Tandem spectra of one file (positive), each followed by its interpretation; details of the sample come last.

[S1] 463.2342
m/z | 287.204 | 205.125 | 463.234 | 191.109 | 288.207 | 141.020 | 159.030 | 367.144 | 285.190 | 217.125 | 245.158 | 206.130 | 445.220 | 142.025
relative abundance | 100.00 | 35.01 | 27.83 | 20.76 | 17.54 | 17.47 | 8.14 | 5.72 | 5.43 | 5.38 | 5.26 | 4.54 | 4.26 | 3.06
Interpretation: Ion formula C25H35O8+; adduct and structure open. Confidence 0.97. RT 3.8 min.
Peak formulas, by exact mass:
463.234 C25H35O8+ (precursor)
445.220 C25H33O7+
287.204 C19H27O2+
159.030 C6H7O5+

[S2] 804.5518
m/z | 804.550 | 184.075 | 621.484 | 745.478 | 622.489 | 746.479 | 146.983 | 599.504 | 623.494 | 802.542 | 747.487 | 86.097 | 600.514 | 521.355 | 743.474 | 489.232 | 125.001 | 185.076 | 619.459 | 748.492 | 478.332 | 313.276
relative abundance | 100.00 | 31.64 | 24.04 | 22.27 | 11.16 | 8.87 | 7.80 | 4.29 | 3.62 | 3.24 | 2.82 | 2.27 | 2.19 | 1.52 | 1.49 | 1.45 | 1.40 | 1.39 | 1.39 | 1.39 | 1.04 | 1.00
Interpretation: Ion formula C44H80NNaO8P+; adduct and structure open. Confidence 0.98. RT 5.8 min.
Peak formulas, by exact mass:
804.550 C44H80NNaO8P+ (precursor)
747.487 C41H73NaO8P+
745.478 C41H71NaO8P+
86.097 C5H12N+

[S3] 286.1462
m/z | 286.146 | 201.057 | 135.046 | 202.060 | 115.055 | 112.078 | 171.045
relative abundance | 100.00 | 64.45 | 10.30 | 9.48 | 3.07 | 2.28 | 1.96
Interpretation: Putatively Piperine (C17H19NO3, [M+H]+): O=C(C=CC=Cc1ccc2c(c1)OCO2)N1CCCCC1. Compound class: Alkaloids and derivatives. RT 3.9 min.
Peak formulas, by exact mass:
286.146 C17H20NO3+ (precursor)
171.045 C11H7O2+
135.046 C8H7O2+
115.055 C9H7+
112.078 C6H10NO+ from *C(=O)N1CCCCC1

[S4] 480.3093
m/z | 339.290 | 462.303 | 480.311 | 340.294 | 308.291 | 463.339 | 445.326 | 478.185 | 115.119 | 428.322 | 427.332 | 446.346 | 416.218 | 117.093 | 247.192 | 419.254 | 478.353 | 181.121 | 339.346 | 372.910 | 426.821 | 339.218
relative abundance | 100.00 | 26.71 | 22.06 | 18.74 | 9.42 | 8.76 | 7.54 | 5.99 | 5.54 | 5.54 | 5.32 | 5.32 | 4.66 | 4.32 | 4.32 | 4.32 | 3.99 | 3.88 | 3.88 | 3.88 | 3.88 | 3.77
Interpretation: Level 3: LPE 18:1 | C23H46NO7P | [M+H]+. RT 4.4 min.
Peak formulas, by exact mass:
480.311 C23H47NO7P+ (precursor)
462.303 C23H45NO6P+
419.254 C21H40O6P+
339.290 C21H39O3+
247.192 C13H27O4+

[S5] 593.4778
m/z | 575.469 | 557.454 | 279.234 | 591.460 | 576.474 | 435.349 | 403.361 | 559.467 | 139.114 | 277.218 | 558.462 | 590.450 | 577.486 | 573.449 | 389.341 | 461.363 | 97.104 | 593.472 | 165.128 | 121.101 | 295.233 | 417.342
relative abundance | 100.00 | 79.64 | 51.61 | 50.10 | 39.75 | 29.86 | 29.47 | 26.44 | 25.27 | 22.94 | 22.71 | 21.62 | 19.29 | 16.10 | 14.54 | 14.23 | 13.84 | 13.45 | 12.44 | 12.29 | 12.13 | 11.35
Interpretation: Ion formula C36H65O6+; adduct and structure open. Confidence 0.96. RT 5.6 min.
Peak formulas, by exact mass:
593.472 C36H65O6+ (precursor)
575.469 C36H63O5+
557.454 C36H61O4+
461.363 C29H49O4+
435.349 C27H47O4+
403.361 C27H47O2+
389.341 C26H45O2+
279.234 C18H31O2+
277.218 C18H29O2+
165.128 C11H17O+
121.101 C9H13+

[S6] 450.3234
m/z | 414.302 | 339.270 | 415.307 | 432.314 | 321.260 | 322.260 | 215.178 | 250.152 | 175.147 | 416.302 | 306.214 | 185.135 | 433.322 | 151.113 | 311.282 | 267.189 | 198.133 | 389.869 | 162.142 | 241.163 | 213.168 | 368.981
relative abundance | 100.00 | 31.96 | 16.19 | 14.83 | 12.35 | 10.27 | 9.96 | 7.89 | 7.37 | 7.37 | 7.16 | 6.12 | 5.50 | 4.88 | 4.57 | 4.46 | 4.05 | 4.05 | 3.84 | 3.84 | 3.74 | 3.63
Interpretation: Level 3: C26H43NO5 | [M+H]+ | Glycoursodeoxycholic acid or isomer | C1CC2C3C(O)CC4CC(O)CCC4(C)C3CCC2(C)C1C(C)CCC(=O)NCC(=O)O The spectrum does not separate it from Glycohyodeoxycholic acid (CC(CCC(=O)NCC(=O)O)C1CCC2C3CC(O)C4CC(O)CCC4(C)C3CCC12C). Class: Steroids and steroid derivatives. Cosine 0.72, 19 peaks. RT 3.7 min.
Peak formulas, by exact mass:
432.314 C26H42NO4+
414.302 C26H40NO3+
339.270 C24H35O+
322.260 C16H36NO5+
215.178 C16H23+
185.135 C14H17+
175.147 C13H19+

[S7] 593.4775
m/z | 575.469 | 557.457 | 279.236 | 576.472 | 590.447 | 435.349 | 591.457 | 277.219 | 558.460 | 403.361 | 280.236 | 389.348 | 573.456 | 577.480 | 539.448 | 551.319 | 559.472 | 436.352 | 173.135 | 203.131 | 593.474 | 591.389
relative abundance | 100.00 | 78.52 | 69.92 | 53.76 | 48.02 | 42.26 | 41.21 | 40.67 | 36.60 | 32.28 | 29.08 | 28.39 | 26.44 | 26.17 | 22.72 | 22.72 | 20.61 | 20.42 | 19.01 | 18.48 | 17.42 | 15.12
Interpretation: Ion formula C36H65O6+; adduct and structure open. Confidence 0.95. RT 5.6 min.
Peak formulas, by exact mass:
593.474 C36H65O6+ (precursor)
575.469 C36H63O5+
557.457 C36H61O4+
539.448 C36H59O3+
435.349 C27H47O4+
403.361 C27H47O2+
277.219 C18H29O2+

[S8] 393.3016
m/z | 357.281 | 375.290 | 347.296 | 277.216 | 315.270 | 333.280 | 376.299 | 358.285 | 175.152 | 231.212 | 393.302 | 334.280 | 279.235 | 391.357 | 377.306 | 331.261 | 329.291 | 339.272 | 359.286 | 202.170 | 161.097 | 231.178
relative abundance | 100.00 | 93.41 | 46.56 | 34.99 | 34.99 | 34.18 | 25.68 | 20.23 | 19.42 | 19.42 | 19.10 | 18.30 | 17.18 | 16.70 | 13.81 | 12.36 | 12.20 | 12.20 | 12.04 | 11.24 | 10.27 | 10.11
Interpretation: Ion formula probably C24H41O4+. Confidence 0.84. RT 5.1 min.
Peak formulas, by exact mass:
393.302 C24H41O4+ (precursor)
375.290 C24H39O3+
357.281 C24H37O2+
347.296 C23H39O2+
339.272 C24H35O+
333.280 C22H37O2+
331.261 C22H35O2+
315.270 C22H35O+
279.235 C18H31O2+
277.216 C18H29O2+
231.212 C17H27+
161.097 C11H13O+

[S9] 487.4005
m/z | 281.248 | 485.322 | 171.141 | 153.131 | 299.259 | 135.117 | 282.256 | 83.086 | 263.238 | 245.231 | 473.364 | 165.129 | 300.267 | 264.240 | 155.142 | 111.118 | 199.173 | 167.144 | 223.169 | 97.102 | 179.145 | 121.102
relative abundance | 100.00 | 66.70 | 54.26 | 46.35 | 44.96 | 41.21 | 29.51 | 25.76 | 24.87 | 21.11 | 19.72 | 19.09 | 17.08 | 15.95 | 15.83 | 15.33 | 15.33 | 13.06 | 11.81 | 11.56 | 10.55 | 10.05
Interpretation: Likely formula C28H54O6 ([M+H]+, ion C28H55O6+). Class: Fatty Acyls. Confidence 0.95. RT 5.2 min.
Peak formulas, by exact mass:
299.259 C18H35O3+
281.248 C18H33O2+
263.238 C18H31O+
223.169 C14H23O2+
179.145 C12H19O+
167.144 C11H19O+
165.129 C11H17O+
155.142 C10H19O+
135.117 C10H15+
121.102 C9H13+
111.118 C8H15+
97.102 C7H13+
83.086 C6H11+

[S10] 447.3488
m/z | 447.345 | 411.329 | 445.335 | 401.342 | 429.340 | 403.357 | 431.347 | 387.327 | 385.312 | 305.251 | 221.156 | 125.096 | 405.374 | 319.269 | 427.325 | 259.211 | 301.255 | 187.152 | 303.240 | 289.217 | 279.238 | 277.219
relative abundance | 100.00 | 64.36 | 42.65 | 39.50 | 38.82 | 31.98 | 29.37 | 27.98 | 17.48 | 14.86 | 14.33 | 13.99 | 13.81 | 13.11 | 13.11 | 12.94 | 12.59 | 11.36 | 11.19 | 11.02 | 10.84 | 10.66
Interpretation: Ion formula probably C28H47O4+. Confidence 0.68. RT 5.3 min.
Peak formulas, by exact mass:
447.345 C28H47O4+ (precursor)
429.340 C28H45O3+
411.329 C28H43O2+
403.357 C27H47O2+
401.342 C27H45O2+
387.327 C26H43O2+
385.312 C26H41O2+
301.255 C21H33O+
289.217 C19H29O2+
277.219 C18H29O2+
221.156 C14H21O2+
125.096 C8H13O+

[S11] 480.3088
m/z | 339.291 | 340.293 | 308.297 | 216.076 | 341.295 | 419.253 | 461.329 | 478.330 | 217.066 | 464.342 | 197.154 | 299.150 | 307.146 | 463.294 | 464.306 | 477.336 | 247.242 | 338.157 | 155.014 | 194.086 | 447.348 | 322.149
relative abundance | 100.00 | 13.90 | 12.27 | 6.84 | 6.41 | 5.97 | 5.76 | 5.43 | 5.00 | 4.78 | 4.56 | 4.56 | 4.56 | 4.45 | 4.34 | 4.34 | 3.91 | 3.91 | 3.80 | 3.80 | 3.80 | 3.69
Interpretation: Level 3: LPE 18:1 | C23H46NO7P | [M+H]+. RT 4.4 min.
Peak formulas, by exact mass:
419.253 C21H40O6P+
339.291 C21H39O3+
308.297 C20H38NO+
197.154 C12H21O2+

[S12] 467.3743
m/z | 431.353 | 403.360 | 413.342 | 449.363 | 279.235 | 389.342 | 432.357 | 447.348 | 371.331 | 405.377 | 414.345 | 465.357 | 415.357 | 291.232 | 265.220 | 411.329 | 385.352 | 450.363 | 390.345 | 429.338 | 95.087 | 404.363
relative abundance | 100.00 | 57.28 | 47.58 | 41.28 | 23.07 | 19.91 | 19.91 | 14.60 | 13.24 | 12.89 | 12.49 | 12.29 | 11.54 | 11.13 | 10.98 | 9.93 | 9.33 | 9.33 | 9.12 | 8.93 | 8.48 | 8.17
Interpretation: Ion formula probably C28H51O5+. Confidence 0.83. RT 5.1 min.
Peak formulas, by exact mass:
449.363 C28H49O4+
431.353 C28H47O3+
413.342 C28H45O2+
405.377 C27H49O2+
403.360 C27H47O2+
389.342 C26H45O2+
371.331 C26H43O+
291.232 C19H31O2+
95.087 C7H11+

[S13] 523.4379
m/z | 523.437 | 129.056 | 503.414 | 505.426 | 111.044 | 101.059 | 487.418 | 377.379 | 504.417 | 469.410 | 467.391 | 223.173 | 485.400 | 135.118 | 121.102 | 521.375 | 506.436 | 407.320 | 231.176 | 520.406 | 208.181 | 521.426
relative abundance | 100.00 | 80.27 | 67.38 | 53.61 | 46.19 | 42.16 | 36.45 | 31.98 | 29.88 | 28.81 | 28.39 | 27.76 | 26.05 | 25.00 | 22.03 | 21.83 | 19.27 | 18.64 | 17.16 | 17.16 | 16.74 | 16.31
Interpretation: The ion is best explained as C32H59O5+. RT 5.6 min.
Peak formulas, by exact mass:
523.437 C32H59O5+ (precursor)
505.426 C32H57O4+
487.418 C32H55O3+
469.410 C32H53O2+
407.320 C25H43O4+
377.379 C26H49O+
231.176 C16H23O+
135.118 C10H15+
129.056 C6H9O3+
121.102 C9H13+
111.044 C6H7O2+
101.059 C5H9O2+

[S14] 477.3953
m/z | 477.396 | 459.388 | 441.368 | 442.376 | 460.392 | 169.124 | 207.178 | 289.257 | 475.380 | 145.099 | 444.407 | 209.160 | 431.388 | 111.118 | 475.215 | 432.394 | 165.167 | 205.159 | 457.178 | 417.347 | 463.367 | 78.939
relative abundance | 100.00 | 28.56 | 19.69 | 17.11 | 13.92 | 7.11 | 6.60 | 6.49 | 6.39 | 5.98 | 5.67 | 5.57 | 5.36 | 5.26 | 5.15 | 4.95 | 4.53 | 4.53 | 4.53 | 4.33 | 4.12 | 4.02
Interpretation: Ion formula C30H53O4+; adduct and structure open. Confidence 0.96. RT 5.8 min.
Peak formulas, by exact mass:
477.396 C30H53O4+ (precursor)
459.388 C30H51O3+
441.368 C30H49O2+
431.388 C29H51O2+
205.159 C14H21O+
169.124 C10H17O2+
111.118 C8H15+

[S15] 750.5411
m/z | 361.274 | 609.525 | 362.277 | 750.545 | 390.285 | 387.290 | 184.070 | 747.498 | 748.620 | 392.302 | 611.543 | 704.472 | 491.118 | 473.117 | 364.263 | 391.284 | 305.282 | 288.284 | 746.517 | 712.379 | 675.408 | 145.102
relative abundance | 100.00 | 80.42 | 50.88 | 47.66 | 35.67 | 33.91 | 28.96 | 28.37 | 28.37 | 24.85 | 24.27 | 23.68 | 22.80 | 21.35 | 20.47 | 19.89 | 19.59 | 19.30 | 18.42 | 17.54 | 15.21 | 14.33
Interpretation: Ion formula C43H77NO7P+; adduct and structure open. Confidence 0.91. RT 6.0 min.
Peak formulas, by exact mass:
750.545 C43H77NO7P+ (precursor)
611.543 C41H71O3+
609.525 C41H69O3+
391.284 C24H39O4+
387.290 C25H39O3+
361.274 C23H37O3+
305.282 C21H37O+
145.102 C11H13+

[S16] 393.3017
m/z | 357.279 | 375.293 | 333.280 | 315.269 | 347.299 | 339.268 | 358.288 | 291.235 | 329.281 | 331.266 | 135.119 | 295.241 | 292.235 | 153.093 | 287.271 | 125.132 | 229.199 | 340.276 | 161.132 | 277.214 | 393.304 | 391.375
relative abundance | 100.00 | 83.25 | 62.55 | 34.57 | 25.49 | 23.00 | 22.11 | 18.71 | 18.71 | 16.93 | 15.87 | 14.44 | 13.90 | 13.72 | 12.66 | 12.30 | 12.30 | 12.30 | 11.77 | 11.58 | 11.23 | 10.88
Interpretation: Ion formula probably C24H41O4+. Confidence 0.90. RT 5.1 min.
Peak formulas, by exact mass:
393.304 C24H41O4+ (precursor)
375.293 C24H39O3+
357.279 C24H37O2+
339.268 C24H35O+
333.280 C22H37O2+
331.266 C22H35O2+
329.281 C23H37O+
315.269 C22H35O+
295.241 C22H31+
291.235 C19H31O2+
287.271 C21H35+
277.214 C18H29O2+
161.132 C12H17+
153.093 C9H13O2+
125.132 C9H17+

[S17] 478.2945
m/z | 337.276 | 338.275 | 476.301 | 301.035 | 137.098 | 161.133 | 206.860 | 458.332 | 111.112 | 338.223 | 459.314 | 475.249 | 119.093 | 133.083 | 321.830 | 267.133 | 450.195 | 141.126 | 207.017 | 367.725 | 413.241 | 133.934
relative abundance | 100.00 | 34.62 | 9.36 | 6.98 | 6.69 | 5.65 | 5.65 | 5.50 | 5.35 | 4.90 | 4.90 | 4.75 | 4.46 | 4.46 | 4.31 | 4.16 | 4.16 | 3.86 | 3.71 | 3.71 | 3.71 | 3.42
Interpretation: Lipid: LPE 18:2 (C23H44NO7P, [M+H]+). RT 4.2 min.
Peak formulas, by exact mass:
337.276 C21H37O3+
161.133 C12H17+

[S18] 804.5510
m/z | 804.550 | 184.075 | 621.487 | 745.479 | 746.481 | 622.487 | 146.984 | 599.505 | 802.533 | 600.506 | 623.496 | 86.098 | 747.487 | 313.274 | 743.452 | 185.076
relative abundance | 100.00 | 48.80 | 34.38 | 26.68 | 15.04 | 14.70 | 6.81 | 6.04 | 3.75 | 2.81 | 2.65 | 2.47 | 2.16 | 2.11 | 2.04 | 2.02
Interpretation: Ion formula C44H80NNaO8P+; adduct and structure open. Class: Glycerophospholipids. Confidence 0.98. RT 5.8 min.
Peak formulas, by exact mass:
804.550 C44H80NNaO8P+ (precursor)
746.481 C40H70NNaO8P+
745.479 C41H71NaO8P+
313.274 C19H37O3+
146.984 C4H4O4P+
86.098 C5H12N+

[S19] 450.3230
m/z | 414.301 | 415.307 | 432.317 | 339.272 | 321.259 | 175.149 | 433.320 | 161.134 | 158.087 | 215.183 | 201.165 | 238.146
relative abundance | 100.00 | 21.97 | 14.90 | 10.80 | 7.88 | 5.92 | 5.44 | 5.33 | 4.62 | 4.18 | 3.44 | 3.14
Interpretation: [M+H]+ of C26H43NO5. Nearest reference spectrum Glycoursodeoxycholic acid, CC(CCC(=O)NCC(=O)O)C1CCC2C3C(O)CC4CC(O)CCC4(C)C3CCC12C; the fit is partial, so an isomer is as likely. The isomer Glycohyodeoxycholic acid (CC(CCC(=O)NCC(=O)O)C1CCC2C3CC(O)C4CC(O)CCC4(C)C3CCC12C) fits about as well. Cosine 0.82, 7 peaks. RT 3.7 min.
Peak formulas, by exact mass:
414.301 C26H40NO3+
339.272 C24H35O+
321.259 C24H33+
238.146 C13H20NO3+
201.165 C15H21+

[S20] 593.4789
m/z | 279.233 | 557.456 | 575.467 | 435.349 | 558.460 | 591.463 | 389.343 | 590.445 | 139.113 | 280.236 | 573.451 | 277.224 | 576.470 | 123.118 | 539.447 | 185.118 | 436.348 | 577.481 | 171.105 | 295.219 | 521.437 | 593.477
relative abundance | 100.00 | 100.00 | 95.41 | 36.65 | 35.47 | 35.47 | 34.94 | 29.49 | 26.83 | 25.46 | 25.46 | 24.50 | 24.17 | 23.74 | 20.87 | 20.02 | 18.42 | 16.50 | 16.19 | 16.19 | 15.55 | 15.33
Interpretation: Ion formula C36H65O6+; adduct and structure open. Confidence 0.95. RT 5.5 min.
Peak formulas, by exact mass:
593.477 C36H65O6+ (precursor)
575.467 C36H63O5+
557.456 C36H61O4+
539.447 C36H59O3+
521.437 C36H57O2+
435.349 C27H47O4+
389.343 C26H45O2+
279.233 C18H31O2+
185.118 C10H17O3+
139.113 C9H15O+
123.118 C9H15+

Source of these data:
Source: Homo sapiens
MS platform: maXis
Preparation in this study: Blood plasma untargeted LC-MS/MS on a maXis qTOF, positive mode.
Method: LC-MS/MS positive mode maXis
Time: 005 min after dosing
Material: blood plasma
Treatment: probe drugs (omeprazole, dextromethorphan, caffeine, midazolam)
Clinical group: before antibiotics
Title: INN - Drug Metabolism Blood
